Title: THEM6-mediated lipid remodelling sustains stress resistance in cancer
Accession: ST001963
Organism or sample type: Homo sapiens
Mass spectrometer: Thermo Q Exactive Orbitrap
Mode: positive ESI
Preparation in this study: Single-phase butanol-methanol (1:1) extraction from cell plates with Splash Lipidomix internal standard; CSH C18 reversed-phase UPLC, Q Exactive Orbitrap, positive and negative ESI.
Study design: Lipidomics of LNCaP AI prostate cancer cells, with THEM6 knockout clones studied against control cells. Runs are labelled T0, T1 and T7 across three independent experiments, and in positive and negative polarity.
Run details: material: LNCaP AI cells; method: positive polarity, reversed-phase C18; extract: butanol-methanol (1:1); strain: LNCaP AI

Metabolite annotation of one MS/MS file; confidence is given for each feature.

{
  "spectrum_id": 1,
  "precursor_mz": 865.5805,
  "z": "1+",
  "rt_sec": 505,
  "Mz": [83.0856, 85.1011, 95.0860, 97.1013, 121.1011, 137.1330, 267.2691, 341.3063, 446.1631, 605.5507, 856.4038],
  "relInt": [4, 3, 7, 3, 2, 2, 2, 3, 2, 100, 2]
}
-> [M+H]+ of PI 36:1, C45H85O13P. Estimated probability 0.95.

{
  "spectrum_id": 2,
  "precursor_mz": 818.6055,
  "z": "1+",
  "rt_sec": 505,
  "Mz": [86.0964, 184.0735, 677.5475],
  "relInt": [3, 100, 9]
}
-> Lipid: PC O-40:7 (C48H84NO7P, [M+H]+).

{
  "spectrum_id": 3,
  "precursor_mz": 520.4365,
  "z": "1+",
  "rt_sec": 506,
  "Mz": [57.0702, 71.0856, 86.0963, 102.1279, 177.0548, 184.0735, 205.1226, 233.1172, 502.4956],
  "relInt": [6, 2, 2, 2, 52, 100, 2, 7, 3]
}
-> Unknown.

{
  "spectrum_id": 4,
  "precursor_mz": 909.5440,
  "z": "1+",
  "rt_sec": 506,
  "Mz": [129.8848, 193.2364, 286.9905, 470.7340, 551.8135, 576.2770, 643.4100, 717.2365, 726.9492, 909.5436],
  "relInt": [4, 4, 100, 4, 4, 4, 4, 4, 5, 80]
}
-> No annotation.

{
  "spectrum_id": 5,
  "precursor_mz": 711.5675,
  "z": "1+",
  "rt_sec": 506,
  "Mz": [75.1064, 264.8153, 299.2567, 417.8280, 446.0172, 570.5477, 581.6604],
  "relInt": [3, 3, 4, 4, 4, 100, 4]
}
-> Unknown.

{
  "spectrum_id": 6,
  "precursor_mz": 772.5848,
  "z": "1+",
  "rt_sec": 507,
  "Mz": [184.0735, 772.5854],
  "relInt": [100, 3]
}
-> C43H83NO8P+; most likely C43H82NO8P as [M+H]+. No structure assigned. Class: Glycerophospholipids. Estimated probability 0.99.

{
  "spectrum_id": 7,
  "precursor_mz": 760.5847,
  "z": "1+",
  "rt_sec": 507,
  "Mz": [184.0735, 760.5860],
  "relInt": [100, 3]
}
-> C42H83NO8P+; most likely C42H82NO8P as [M+H]+. No structure assigned. Class: Glycerophospholipids. Estimated probability 0.91.

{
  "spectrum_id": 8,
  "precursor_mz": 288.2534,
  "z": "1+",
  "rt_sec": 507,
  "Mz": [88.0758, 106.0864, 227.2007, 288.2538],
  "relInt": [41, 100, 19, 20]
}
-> [M+H]+ of C16H33NO3: Lauryl diethanolamide, CCCCCCCCCCCC(=O)N(CCO)CCO, or an isomer much like it. Estimated probability 0.99.
Candidates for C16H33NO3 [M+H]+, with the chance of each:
- Lauryl diethanolamide, CCCCCCCCCCCC(=O)N(CCO)CCO 0.16
- something else 0.84

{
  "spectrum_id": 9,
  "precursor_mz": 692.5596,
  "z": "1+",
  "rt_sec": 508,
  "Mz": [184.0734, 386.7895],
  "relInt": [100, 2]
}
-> Lipid: PC O-30:0 (C38H78NO7P, [M+H]+).

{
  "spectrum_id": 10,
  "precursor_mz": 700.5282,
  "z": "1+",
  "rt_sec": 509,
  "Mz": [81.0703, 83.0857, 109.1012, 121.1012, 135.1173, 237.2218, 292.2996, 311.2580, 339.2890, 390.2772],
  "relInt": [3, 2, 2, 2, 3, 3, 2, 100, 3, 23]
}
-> The ion is C39H75NO7P+. Class: Glycerophospholipids. Estimated probability 1.00.

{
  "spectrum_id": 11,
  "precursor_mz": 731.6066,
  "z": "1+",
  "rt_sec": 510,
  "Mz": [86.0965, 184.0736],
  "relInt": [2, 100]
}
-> The ion is C41H84N2O6P+. Estimated probability 1.00.

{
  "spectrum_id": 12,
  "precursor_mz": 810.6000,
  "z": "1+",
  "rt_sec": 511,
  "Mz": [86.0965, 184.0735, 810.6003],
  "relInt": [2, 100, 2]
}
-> [M+H]+ of PC 38:4, C46H84NO8P. Estimated probability 0.98.

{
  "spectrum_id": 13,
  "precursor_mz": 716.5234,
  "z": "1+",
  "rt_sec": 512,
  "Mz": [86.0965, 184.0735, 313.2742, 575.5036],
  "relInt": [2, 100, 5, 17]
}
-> The ion is C39H75NO8P+. Estimated probability 0.99.

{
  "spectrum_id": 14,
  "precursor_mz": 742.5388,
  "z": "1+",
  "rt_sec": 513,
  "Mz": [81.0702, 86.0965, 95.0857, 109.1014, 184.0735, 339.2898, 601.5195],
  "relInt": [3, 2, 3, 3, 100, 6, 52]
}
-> The ion is C41H77NO8P+. Class: Glycerophospholipids. Estimated probability 1.00.

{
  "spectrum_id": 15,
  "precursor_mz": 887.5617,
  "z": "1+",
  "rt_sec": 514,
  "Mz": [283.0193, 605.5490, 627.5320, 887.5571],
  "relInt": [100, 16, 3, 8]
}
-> C45H85NaO13P+; most likely C45H85O13P as [M+Na]+. No structure assigned. Class: Glycerophospholipids. Estimated probability 0.99.

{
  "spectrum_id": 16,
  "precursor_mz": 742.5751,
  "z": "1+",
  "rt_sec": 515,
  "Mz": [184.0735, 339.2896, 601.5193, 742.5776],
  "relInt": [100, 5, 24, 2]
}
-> Level 3: PC O-34:3 | C42H80NO7P | [M+H]+.

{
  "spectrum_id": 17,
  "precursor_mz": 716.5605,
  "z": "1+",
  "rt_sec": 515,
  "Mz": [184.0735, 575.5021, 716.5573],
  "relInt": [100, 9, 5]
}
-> C40H79NO7P+; most likely C40H78NO7P as [M+H]+. No structure assigned. Class: Glycerophospholipids. Estimated probability 0.95.

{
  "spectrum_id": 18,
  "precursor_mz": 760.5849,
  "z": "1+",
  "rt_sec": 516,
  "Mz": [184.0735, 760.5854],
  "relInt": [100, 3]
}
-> C42H83NO8P+; most likely C42H82NO8P as [M+H]+. No structure assigned. Estimated probability 0.94.

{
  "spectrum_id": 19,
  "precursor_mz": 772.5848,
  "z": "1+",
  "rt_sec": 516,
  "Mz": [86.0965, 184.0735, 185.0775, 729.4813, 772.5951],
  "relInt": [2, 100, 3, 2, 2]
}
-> The ion is C43H83NO8P+. Class: Glycerophospholipids. Estimated probability 1.00.

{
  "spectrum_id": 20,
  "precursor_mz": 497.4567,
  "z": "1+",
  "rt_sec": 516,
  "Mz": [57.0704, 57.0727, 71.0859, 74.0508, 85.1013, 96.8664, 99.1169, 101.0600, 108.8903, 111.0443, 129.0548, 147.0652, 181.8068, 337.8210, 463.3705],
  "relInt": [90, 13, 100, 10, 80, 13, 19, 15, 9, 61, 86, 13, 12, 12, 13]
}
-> The ion is C31H61O4+. Estimated probability 0.99.

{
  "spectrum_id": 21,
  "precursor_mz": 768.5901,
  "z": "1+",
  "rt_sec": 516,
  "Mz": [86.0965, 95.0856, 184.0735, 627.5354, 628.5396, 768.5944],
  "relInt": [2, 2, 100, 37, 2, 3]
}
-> Lipid: PC O-36:4 (C44H82NO7P, [M+H]+).

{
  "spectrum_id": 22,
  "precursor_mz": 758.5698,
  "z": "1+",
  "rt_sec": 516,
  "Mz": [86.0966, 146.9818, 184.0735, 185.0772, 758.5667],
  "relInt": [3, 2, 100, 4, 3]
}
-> C42H81NO8P+; most likely C42H80NO8P as [M+H]+. No structure assigned. Estimated probability 0.94.

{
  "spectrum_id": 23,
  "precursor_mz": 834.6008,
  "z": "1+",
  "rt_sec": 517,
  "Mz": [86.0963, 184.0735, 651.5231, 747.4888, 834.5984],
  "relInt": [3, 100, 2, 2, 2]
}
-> PC 40:6, C48H84NO8P, [M+H]+; phosphatidylcholine by its class-specific fragments. Sum composition; the individual chains are not resolved.

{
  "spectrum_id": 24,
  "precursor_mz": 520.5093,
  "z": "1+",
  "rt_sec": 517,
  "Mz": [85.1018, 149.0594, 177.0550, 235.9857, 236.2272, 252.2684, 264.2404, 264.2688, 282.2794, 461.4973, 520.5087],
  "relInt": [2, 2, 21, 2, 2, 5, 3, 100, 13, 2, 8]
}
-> Level 3: Cer 18:1;O2/16:0 | C34H67NO3 | [M+H-H2O]+.

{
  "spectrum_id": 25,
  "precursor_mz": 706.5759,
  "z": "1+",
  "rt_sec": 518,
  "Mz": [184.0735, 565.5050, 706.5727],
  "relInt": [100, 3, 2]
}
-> ether phosphatidylcholine; PC O-31:0; C39H80NO7P; [M+H]+.

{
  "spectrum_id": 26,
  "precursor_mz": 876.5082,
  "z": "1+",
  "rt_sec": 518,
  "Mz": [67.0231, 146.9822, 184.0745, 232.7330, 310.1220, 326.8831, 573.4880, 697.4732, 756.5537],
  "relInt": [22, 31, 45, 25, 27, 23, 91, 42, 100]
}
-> Not annotated.

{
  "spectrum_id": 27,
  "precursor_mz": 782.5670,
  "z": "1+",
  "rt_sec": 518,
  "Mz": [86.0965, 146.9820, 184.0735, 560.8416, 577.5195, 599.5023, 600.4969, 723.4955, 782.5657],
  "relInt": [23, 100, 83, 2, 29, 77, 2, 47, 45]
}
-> The ion is C42H82NNaO8P+. Estimated probability 0.97.

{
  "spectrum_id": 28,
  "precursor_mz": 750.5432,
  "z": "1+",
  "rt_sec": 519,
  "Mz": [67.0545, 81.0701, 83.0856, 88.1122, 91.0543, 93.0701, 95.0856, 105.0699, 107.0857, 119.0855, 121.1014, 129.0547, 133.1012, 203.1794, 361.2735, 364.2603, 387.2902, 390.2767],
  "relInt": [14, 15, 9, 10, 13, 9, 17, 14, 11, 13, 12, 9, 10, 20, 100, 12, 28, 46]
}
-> The ion is C43H77NO7P+. Estimated probability 1.00.

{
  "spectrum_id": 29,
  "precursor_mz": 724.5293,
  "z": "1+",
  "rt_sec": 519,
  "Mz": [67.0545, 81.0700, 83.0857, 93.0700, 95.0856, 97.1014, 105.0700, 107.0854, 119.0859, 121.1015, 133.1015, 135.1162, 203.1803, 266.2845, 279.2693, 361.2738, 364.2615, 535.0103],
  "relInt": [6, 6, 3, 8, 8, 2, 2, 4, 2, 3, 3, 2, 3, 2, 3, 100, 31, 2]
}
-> The ion is C41H75NO7P+. Estimated probability 1.00.
